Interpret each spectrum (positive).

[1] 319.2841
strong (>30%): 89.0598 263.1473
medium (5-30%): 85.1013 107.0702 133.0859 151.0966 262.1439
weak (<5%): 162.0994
Ion C18H39O4+, likely [M+H]+ of C18H38O4; structure open. It comes off at 626 s.
Peaks:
- 151.0966 C6H15O4+
- 107.0702 C4H11O3+
- 85.1013 C6H13+

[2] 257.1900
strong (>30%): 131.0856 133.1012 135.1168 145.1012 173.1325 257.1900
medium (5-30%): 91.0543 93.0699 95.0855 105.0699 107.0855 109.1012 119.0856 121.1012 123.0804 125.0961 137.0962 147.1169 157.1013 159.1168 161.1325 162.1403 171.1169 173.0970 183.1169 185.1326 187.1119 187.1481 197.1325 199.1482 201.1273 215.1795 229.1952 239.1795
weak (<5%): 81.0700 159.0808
Ion formula C18H25O+; adduct and structure open. It comes off at 642 s.
Peaks:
- 257.1900 C18H25O+ (precursor)
- 239.1795 C18H23+
- 229.1952 C17H25+
- 215.1795 C16H23+
- 201.1273 C14H17O+
- 199.1482 C15H19+
- 197.1325 C15H17+
- 187.1481 C14H19+
- 187.1119 C13H15O+
- 185.1326 C14H17+
- 183.1169 C14H15+
- 173.1325 C13H17+
- 173.0970 C12H13O+
- 171.1169 C13H15+
- 161.1325 C12H17+
- 159.1168 C12H15+
- 159.0808 C11H11O+
- 157.1013 C12H13+
- 147.1169 C11H15+
- 145.1012 C11H13+
- 137.0962 C9H13O+
- 135.1168 C10H15+
- 133.1012 C10H13+
- 131.0856 C10H11+
- 125.0961 C8H13O+
- 123.0804 C8H11O+
- 121.1012 C9H13+
- 119.0856 C9H11+
- 109.1012 C8H13+
- 107.0855 C8H11+
- 105.0699 C8H9+
- 95.0855 C7H11+
- 93.0699 C7H9+
- 91.0543 C7H7+
- 81.0700 C6H9+

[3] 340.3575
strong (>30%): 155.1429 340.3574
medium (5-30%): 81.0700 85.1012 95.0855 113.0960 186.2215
Ion formula C22H46NO+; adduct and structure open. It comes off at 636 s.
Peaks:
- 340.3574 C22H46NO+ (precursor)
- 186.2215 C12H28N+
- 155.1429 C10H19O+
- 113.0960 C7H13O+
- 95.0855 C7H11+
- 85.1012 C6H13+
- 81.0700 C6H9+

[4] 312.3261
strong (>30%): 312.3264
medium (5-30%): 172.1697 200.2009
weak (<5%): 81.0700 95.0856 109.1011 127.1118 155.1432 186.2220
Ion formula C20H42NO+; adduct and structure open. It comes off at 634 s.
Peaks:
- 312.3264 C20H42NO+ (precursor)
- 200.2009 C12H26NO+
- 172.1697 C10H22NO+
- 155.1432 C10H19O+
- 127.1118 C8H15O+
- 109.1011 C8H13+
- 95.0856 C7H11+
- 81.0700 C6H9+

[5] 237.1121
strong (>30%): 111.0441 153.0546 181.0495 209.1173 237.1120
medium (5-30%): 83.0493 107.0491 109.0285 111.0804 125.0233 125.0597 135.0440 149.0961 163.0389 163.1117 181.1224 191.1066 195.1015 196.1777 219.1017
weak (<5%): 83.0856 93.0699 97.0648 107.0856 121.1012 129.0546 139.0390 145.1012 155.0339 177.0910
Ion formula C13H17O4+; adduct and structure open. It comes off at 627 s.
Peaks:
- 237.1120 C13H17O4+ (precursor)
- 219.1017 C13H15O3+
- 209.1173 C12H17O3+
- 195.1015 C11H15O3+
- 191.1066 C12H15O2+
- 181.1224 C11H17O2+
- 181.0495 C9H9O4+
- 177.0910 C11H13O2+
- 163.1117 C11H15O+
- 163.0389 C9H7O3+
- 153.0546 C8H9O3+
- 149.0961 C10H13O+
- 139.0390 C7H7O3+
- 135.0440 C8H7O2+
- 125.0597 C7H9O2+
- 125.0233 C6H5O3+
- 121.1012 C9H13+
- 111.0804 C7H11O+
- 111.0441 C6H7O2+
- 109.0285 C6H5O2+
- 107.0491 C7H7O+
- 97.0648 C6H9O+
- 83.0493 C5H7O+

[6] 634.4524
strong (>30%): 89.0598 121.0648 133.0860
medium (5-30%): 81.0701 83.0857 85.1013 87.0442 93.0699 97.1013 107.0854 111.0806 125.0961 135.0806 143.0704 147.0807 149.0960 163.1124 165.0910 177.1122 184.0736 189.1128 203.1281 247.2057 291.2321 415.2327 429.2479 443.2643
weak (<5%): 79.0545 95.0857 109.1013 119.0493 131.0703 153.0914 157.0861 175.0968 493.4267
Nonoxynol-9, CCCCCCCCCc1ccc(OCCOCCOCCOCCOCCOCCOCCOCCOCCO)cc1 or a close isomer (C33H60O10, [M+NH4]+). It comes off at 642 s.
Peaks:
- 493.4267 C31H57O4+
- 291.2321 C19H31O2+
- 247.2057 C17H27O+
- 203.1281 C10H19O4+
- 189.1128 C9H17O4+
- 177.1122 C8H17O4+
- 175.0968 C8H15O4+
- 165.0910 C10H13O2+
- 163.1124 C11H15O+
- 157.0861 C8H13O3+
- 153.0914 C9H13O2+
- 149.0960 C10H13O+
- 147.0807 C10H11O+
- 143.0704 C7H11O3+
- 135.0806 C9H11O+
- 133.0860 C6H13O3+
- 131.0703 C6H11O3+
- 125.0961 C8H13O+
- 121.0648 C8H9O+
- 119.0493 C8H7O+
- 111.0806 C7H11O+
- 109.1013 C8H13+
- 107.0854 C8H11+
- 97.1013 C7H13+
- 95.0857 C7H11+
- 93.0699 C7H9+
- 89.0598 C4H9O2+
- 87.0442 C4H7O2+
- 85.1013 C6H13+
- 83.0857 C6H11+
- 81.0701 C6H9+
- 79.0545 C6H7+

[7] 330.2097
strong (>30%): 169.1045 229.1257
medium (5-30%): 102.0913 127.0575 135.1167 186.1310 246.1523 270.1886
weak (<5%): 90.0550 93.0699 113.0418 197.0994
Ion C17H32NO3S+, likely [M+H]+ of C17H31NO3S; structure open. Class: Carboxylic acids and derivatives. It comes off at 630 s.
Peaks:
- 270.1886 C15H28NOS+
- 246.1523 C12H24NO2S+
- 229.1257 C12H21O2S+
- 186.1310 C10H20NS+
- 169.1045 C10H17S+
- 135.1167 C10H15+
- 127.0575 C7H11S+
- 102.0913 C5H12NO+

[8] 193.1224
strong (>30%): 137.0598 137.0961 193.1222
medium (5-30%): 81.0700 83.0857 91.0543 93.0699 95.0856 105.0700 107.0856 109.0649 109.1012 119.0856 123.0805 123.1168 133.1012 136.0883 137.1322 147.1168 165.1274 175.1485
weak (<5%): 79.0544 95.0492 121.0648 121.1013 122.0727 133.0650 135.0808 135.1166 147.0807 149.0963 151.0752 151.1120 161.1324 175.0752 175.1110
Ion formula C12H17O2+; adduct and structure open. It comes off at 635 s.
Peaks:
- 193.1222 C12H17O2+ (precursor)
- 175.1110 C12H15O+
- 165.1274 C11H17O+
- 151.1120 C10H15O+
- 151.0752 C9H11O2+
- 149.0963 C10H13O+
- 147.1168 C11H15+
- 147.0807 C10H11O+
- 137.1322 C10H17+
- 137.0961 C9H13O+
- 137.0598 C8H9O2+
- 135.1166 C10H15+
- 135.0808 C9H11O+
- 133.1012 C10H13+
- 133.0650 C9H9O+
- 123.1168 C9H15+
- 123.0805 C8H11O+
- 121.1013 C9H13+
- 121.0648 C8H9O+
- 119.0856 C9H11+
- 109.1012 C8H13+
- 109.0649 C7H9O+
- 107.0856 C8H11+
- 105.0700 C8H9+
- 95.0856 C7H11+
- 95.0492 C6H7O+
- 93.0699 C7H9+
- 91.0543 C7H7+
- 83.0857 C6H11+
- 81.0700 C6H9+
- 79.0544 C6H7+

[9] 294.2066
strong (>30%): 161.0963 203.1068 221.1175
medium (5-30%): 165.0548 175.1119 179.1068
Ion formula C17H28NO3+; adduct and structure open. Class: Benzene and substituted derivatives. It comes off at 624 s.
Peaks:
- 221.1175 C13H17O3+
- 179.1068 C11H15O2+
- 175.1119 C12H15O+
- 165.0548 C9H9O3+
- 161.0963 C11H13O+

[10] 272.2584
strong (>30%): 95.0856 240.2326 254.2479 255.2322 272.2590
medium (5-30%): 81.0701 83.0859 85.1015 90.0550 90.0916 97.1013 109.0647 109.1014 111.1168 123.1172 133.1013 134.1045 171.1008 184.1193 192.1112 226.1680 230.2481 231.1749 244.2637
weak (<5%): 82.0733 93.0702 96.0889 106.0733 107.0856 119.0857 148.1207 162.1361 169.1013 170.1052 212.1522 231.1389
Ion C16H34NO2+, likely [M+H]+ of C16H33NO2; structure open. Class: Organonitrogen compounds. It comes off at 630 s.
Peaks:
- 272.2590 C16H34NO2+ (precursor)
- 255.2322 C16H31O2+
- 254.2479 C16H32NO+
- 244.2637 C15H34NO+
- 240.2326 C15H30NO+
- 230.2481 C14H32NO+
- 133.1013 C10H13+
- 123.1172 C9H15+
- 119.0857 C9H11+
- 111.1168 C8H15+
- 109.1014 C8H13+
- 109.0647 C7H9O+
- 107.0856 C8H11+
- 97.1013 C7H13+
- 95.0856 C7H11+
- 93.0702 C7H9+
- 90.0916 C4H12NO+
- 90.0550 C3H8NO2+
- 85.1015 C6H13+
- 83.0859 C6H11+
- 81.0701 C6H9+
Structure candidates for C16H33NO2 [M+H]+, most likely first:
- Myristoyl Ethanolamide, CCCCCCCCCCCCCC(=O)NCCO 11%
- other 89%

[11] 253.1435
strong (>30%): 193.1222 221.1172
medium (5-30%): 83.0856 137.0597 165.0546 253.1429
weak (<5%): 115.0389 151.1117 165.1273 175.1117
Ion formula C14H21O4+; adduct and structure open. It comes off at 633 s.
Peaks:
- 253.1429 C14H21O4+ (precursor)
- 221.1172 C13H17O3+
- 193.1222 C12H17O2+
- 165.0546 C9H9O3+
- 137.0597 C8H9O2+
- 115.0389 C5H7O3+
- 83.0856 C6H11+

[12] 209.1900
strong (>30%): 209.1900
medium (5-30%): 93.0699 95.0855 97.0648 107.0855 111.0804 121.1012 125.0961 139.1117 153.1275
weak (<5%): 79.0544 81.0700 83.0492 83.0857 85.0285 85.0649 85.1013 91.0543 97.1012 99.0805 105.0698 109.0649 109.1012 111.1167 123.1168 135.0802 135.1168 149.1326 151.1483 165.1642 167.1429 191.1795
Ion formula C14H25O+; adduct and structure open. It comes off at 638 s.
Peaks:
- 209.1900 C14H25O+ (precursor)
- 191.1795 C14H23+
- 167.1429 C11H19O+
- 165.1642 C12H21+
- 153.1275 C10H17O+
- 151.1483 C11H19+
- 149.1326 C11H17+
- 139.1117 C9H15O+
- 135.1168 C10H15+
- 125.0961 C8H13O+
- 123.1168 C9H15+
- 121.1012 C9H13+
- 111.1167 C8H15+
- 111.0804 C7H11O+
- 109.1012 C8H13+
- 107.0855 C8H11+
- 97.1012 C7H13+
- 97.0648 C6H9O+
- 95.0855 C7H11+
- 93.0699 C7H9+
- 91.0543 C7H7+
- 85.1013 C6H13+
- 85.0649 C5H9O+
- 83.0857 C6H11+
- 83.0492 C5H7O+
- 81.0700 C6H9+
- 79.0544 C6H7+

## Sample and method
Source given for the study: environmental samples
Mass spectrometer: Q Exactive
Preparation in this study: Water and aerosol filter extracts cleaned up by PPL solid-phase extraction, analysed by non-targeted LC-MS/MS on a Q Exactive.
This injection: material: coastal water dissolved organic matter (PPL extract)
Dataset: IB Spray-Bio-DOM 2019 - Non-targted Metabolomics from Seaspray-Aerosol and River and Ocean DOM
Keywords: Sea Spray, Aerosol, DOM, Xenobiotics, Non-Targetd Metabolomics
